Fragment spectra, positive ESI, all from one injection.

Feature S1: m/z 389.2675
> 95.084[33] C7H11+
> 109.100[29] C8H13+
> 119.084[45] C9H11+
> 131.085[34] C10H11+
> 133.101[39] C10H13+
> 145.100[28] C11H13+
> 147.116[28] C11H15+
> 157.101[49] C12H13+
> 159.116[64] C12H15+
> 169.100[33] C13H13+
> 173.132[38] C13H17+
> 185.133[35] C14H17+
> 197.131[41] C15H17+
> 211.147[64] C16H19+
> 223.148[29]
> 225.161[29]
> 228.046[53]
> 245.152[29] C16H21O2+
> 253.190[31]
> 335.235[42] C24H31O+ (loss of 3 H2O)
> 353.246[100] C24H33O2+ (loss of 2 H2O)
> 371.258[38] C24H35O3+ (loss of H2O)
What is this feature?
Ion formula C24H37O4+; adduct and structure open. Class: Steroids and steroid derivatives. Elutes at 2.3 min.

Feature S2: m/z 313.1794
> 131.086[14]
> 145.100[62] C11H13+
> 155.085[16] C12H11+
> 157.102[10]
> 167.084[14] C13H11+
> 168.093[14] C13H12+•
> 169.101[34] C13H13+
> 173.095[21] C12H13O+
> 181.100[15] C14H13+
> 182.108[14] C14H14+•
> 183.116[18] C14H15+
> 187.111[24] C13H15O+
> 195.116[23] C15H15+
> 197.095[13] C14H13O+
> 209.132[17] C16H17+
> 210.139[14] C16H18+•
> 211.111[100] C15H15O+
> 212.115[16]
> 223.147[12] C17H19+ (loss of C3H6O3)
> 225.126[22] C16H17O+ (loss of C4H8O2)
> 267.173[55] C19H23O+ (loss of CH2O2)
> 268.178[12]
Identity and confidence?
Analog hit: 9-hydroxy-1,4a-dimethyl-7-propan-2-yl-2,3,4,9,10,10a-hexahydrophenanthrene-1-carboxylic acid | CC(C)c1ccc2c(c1)C(O)CC1C(C)(C(=O)O)CCCC21C | [M+H-H2O]+ | delta +13.9793 | +O -H2. Ion formula C20H25O3+. The link is tentative. Elutes at 2.3 min.

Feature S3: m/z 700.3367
> 124.075[6] C7H10NO+
> 134.095[7] C9H12N+
> 180.101[97] C10H14NO2+
> 181.104[12]
> 243.148[22] C15H19N2O+
> 273.089[15]
> 285.089[17]
> 285.159[41]
> 286.163[5]
> 287.105[62]
> 288.107[9]
> 303.169[35] C17H23N2O3+
> 304.173[8]
> 330.217[5] C19H28N3O2+
> 398.172[6]
> 410.173[100] C19H28N3O5S+
> 411.176[22]
> 412.172[6]
> 451.175[9]
> 575.251[27] C28H39N4O7S+
> 576.252[9]
> 577.260[5]
Which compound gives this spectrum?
Ion C35H50N5O8S+, likely [M+H]+ of C35H49N5O8S; structure open. Elutes at 2.3 min.
Ranked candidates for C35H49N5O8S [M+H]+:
CCC1=C(C)C(Cc2[nH]c(Cc3[nH]c(CC4NC(=O)C(C)=C4CC)c(C)c3CCC(=O)O)c(CCC(=O)NCCS(=O)(=O)O)c2C)NC1=O (in silico) (0.06)
CCC1=C(C)C(Cc2[nH]c(Cc3[nH]c(CC4NC(=O)C(C)=C4CC)c(C)c3CCC(=O)NCCS(=O)(=O)O)c(CCC(=O)O)c2C)NC1=O (in silico) (0.05)
none of these (0.89)

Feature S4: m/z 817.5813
> 147.115[2]
> 159.116[3]
> 207.137[2]
> 247.169[6] C16H23O2+
> 261.185[4] C17H25O2+
> 313.216[2]
> 337.251[8] C24H33O+
> 338.255[3]
> 353.244[4]
> 355.263[73] C24H35O2+
> 356.265[16]
> 357.269[3]
> 371.257[4]
> 373.273[100] C24H37O3+
> 374.276[26]
> 375.279[3]
> 391.281[3]
Best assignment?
Ion formula C48H81O10+; adduct and structure open. Elutes at 2.4 min.
Ranked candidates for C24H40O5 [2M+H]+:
cholic acid, CC(CCC(=O)O)C1CCC2C3C(O)CC4CC(O)CCC4(C)C3CC(O)C12C (0.30)
none of these (0.70)

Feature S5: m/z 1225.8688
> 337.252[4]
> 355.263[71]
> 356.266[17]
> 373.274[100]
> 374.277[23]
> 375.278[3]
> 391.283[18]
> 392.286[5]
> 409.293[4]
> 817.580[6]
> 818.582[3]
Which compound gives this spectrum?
Not annotated. Elutes at 2.4 min.

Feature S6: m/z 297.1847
> 131.085[18] C10H11+
> 145.100[100] C11H13+
> 146.103[9]
> 157.101[12] C12H13+
> 165.068[10] C13H9+
> 167.084[20]
> 169.100[15] C13H13+
> 181.101[33] C14H13+
> 182.107[16]
> 183.115[22]
> 193.101[9] C15H13+
> 195.116[74] C15H15+
> 196.121[21]
> 209.131[21] C16H17+ (loss of C4H8O2)
> 221.131[20] C17H17+ (loss of C3H8O2)
> 223.148[9] C17H19+ (loss of C3H6O2)
> 236.155[44] C18H20+•
> 237.162[35] C18H21+ (loss of C2H4O2)
> 238.166[12]
> 251.178[14] C19H23+ (loss of CH2O2)
> 282.161[30] C19H22O2+•
> 297.183[17] precursor
Annotation?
Ion formula C20H25O2+; adduct and structure open. Elutes at 2.5 min.

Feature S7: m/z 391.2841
> 105.069[30] C8H9+
> 107.084[17] C8H11+
> 119.084[20] C9H11+
> 121.100[17] C9H13+
> 131.085[20] C10H11+
> 133.101[45] C10H13+
> 135.116[24] C10H15+
> 145.100[31] C11H13+
> 147.116[35] C11H15+
> 157.100[17] C12H13+
> 159.116[85] C12H15+
> 161.132[30] C12H17+
> 173.132[32] C13H17+
> 177.126[16] C12H17O+
> 185.131[15] C14H17+
> 195.137[16] C12H19O2+
> 199.147[31] C15H19+
> 213.163[21] C16H21+
> 337.251[29] C24H33O+ (loss of 3 H2O)
> 355.262[100] C24H35O2+ (loss of 2 H2O)
> 356.265[19]
> 373.273[16] C24H37O3+ (loss of H2O)
What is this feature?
Ion formula C24H39O4+; adduct and structure open. Elutes at 2.5 min.

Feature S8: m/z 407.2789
> 107.085[23] C8H11+
> 119.084[32]
> 121.101[29] C9H13+
> 133.101[29] C10H13+
> 135.116[33] C10H15+
> 145.100[48] C11H13+
> 147.116[51] C11H15+
> 157.102[23]
> 159.117[73] C12H15+
> 161.130[33]
> 173.130[31]
> 185.131[23] C14H17+
> 187.147[24] C14H19+
> 195.137[24] C12H19O2+
> 197.133[25]
> 199.148[48] C15H19+
> 213.163[44] C16H21+
> 335.234[23]
> 337.251[62]
> 353.246[38] C24H33O2+ (loss of 3 H2O)
> 355.261[100]
> 371.257[23] C24H35O3+ (loss of 2 H2O)
Best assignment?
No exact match. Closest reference: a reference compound, CC(CCC(=O)O)C1CCC2C3CC(=O)C4CC(O)CCC4(C)C3CCC12C ([M+H-H2O]+ 373.2737), shifted by +34.0055 (+H2O2). That gives C24H39O5+. Most simply two hydroxyls across a double bond, position undetermined. Treat the relationship as a lead only. Elutes at 2.6 min.

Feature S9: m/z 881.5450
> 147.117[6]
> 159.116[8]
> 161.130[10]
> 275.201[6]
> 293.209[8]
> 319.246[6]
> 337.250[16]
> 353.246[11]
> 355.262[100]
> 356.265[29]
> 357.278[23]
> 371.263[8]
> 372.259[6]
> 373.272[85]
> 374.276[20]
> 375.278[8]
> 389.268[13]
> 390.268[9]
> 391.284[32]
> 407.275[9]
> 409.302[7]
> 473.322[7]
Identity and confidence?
Unknown. Elutes at 2.6 min.

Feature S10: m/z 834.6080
> 355.263[26] C24H35O2+
> 356.265[6]
> 373.274[100] C24H37O3+
> 374.276[21]
> 375.280[3]
> 391.282[6] C24H39O4+
> 426.320[8] C24H44NO5+
> 427.323[2]
What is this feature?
Ion formula C48H84NO10+; adduct and structure open. Elutes at 2.6 min.

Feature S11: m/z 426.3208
> 107.084[9] C8H11+
> 119.085[8] C9H11+
> 133.100[7] C10H13+
> 145.101[11] C11H13+
> 147.116[16] C11H15+
> 159.116[15] C12H15+
> 161.132[16] C12H17+
> 185.131[6] C14H17+
> 199.148[9] C15H19+
> 207.137[14]
> 211.148[11] C16H19+
> 213.163[14] C16H21+
> 231.173[10]
> 245.153[8]
> 247.168[18]
> 259.167[6]
> 261.184[14]
> 337.250[9] C24H33O+ (loss of H11NO4)
> 355.262[100] C24H35O2+ (loss of H9NO3)
> 356.265[21]
> 373.272[39]
> 374.275[9]
Identity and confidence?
[M+NH4]+ of C24H40O5. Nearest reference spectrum cholic acid, CC(CCC(=O)O)C1CCC2C3C(O)CC4CC(O)CCC4(C)C3CC(O)C12C; the fit is partial, so an isomer is as likely. Elutes at 2.6 min.

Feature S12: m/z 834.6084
> 337.252[2]
> 355.263[31] C24H35O2+
> 356.266[8]
> 373.273[100] C24H37O3+
> 374.276[21]
> 375.280[3]
> 391.283[6] C24H39O4+
> 426.320[10] C24H44NO5+
> 427.323[2]
> 429.261[8] C26H37O5+
> 431.274[5]
Best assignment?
Ion formula C48H84NO10+; adduct and structure open. Elutes at 2.7 min.

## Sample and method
Organism: Mus musculus
MS platform: impact
This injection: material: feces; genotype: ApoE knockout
Title: ApoE-Knockout Mice Hypoxia Antibiotics
